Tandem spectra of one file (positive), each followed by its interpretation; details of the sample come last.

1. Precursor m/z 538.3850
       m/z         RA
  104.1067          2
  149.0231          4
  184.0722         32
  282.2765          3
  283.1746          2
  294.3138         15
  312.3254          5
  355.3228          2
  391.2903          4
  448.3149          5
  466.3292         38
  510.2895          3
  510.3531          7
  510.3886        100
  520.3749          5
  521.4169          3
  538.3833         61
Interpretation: LPC 19:0, C27H56NO7P, [M+H]+; lysophosphatidylcholine by its class-specific fragments. Observed at 2.9 min.
Fragment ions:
  m/z 538.3833 C27H57NO7P+ (precursor)
  m/z 520.3749 C27H55NO6P+ loss of H2O
  m/z 510.3886 C26H57NO6P+ loss of CO
  m/z 510.3531 C25H53NO7P+ loss of C2H4
  m/z 466.3292 C23H49NO6P+ loss of C4H8O
  m/z 448.3149 C23H47NO5P+ loss of C4H10O2
  m/z 312.3254 C20H42NO+
  m/z 294.3138 C20H40N+
  m/z 184.0722 C5H15NO4P+

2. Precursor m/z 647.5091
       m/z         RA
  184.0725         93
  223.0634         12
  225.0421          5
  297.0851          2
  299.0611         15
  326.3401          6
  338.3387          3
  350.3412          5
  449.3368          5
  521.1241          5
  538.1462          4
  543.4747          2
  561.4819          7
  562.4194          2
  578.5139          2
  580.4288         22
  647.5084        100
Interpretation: Fragments are those of a sphingomyelin. Mass fits SM 30:1;O2, C35H71N2O6P, as [M+H]+. Only the total of carbons and double bonds is known. Observed at 4.4 min.
Fragment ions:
  m/z 647.5084 C35H72N2O6P+ (precursor)
  m/z 449.3368 C24H50O5P+
  m/z 350.3412 C23H44NO+
  m/z 326.3401 C21H44NO+
  m/z 184.0725 C5H15NO4P+

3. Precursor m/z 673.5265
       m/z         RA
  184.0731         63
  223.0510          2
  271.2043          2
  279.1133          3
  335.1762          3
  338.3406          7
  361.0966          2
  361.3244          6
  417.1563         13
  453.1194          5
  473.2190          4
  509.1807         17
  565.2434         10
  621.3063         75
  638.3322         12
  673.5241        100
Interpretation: SM 32:2;O2, C37H73N2O6P, [M+H]+; sphingomyelin by its class-specific fragments. Sum composition; the individual chains are not resolved. Observed at 4.6 min.
Fragment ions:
  m/z 673.5241 C37H74N2O6P+ (precursor)
  m/z 338.3406 C22H44NO+
  m/z 184.0731 C5H15NO4P+

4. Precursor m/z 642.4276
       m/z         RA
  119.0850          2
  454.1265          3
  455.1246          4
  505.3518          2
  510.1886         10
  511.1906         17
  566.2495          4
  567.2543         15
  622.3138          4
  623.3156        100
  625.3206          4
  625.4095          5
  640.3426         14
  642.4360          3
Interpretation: Not annotated. Observed at 4.7 min.

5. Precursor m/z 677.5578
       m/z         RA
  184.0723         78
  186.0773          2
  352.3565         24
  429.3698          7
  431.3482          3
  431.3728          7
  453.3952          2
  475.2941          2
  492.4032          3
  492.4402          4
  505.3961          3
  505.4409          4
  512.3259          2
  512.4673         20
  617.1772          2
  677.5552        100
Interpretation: sphingomyelin; SM 32:0;O2; C37H77N2O6P; [M+H]+. Only the total of carbons and double bonds is known. Observed at 5.5 min.
Fragment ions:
  m/z 677.5552 C37H78N2O6P+ (precursor)
  m/z 505.4409 C29H62O4P+
  m/z 352.3565 C23H46NO+
  m/z 184.0723 C5H15NO4P+

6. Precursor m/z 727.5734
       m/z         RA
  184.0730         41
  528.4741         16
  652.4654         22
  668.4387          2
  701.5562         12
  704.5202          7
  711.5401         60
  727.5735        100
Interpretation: Level 3: SM 36:3;O2 | C41H79N2O6P | [M+H]+. Observed at 5.6 min.
Fragment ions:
  m/z 727.5735 C41H80N2O6P+ (precursor)
  m/z 711.5401 C40H76N2O6P+ loss of CH4
  m/z 701.5562 C39H78N2O6P+ loss of C2H2
  m/z 184.0730 C5H15NO4P+

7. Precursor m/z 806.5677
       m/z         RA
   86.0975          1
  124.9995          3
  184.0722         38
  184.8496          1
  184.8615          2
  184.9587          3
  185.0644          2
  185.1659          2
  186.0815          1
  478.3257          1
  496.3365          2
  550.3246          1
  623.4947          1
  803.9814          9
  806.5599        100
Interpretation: Lipid: PC 38:6 (C46H80NO8P, [M+H]+). Sum composition; the individual chains are not resolved. Observed at 6.2 min.
Fragment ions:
  m/z 806.5599 C46H81NO8P+ (precursor)
  m/z 496.3365 C24H51NO7P+
  m/z 184.0722 C5H15NO4P+
  m/z 124.9995 C2H6O4P+

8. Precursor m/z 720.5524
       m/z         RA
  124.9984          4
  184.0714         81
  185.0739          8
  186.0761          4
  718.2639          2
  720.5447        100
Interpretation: Fragments are those of a phosphatidylcholine. Mass fits PC 31:0, C39H78NO8P, as [M+H]+. Sum composition; the individual chains are not resolved. Observed at 6.4 min.
Fragment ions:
  m/z 720.5447 C39H79NO8P+ (precursor)
  m/z 124.9984 C2H6O4P+

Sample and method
Sample metadata: run type: pooled QC
Dataset: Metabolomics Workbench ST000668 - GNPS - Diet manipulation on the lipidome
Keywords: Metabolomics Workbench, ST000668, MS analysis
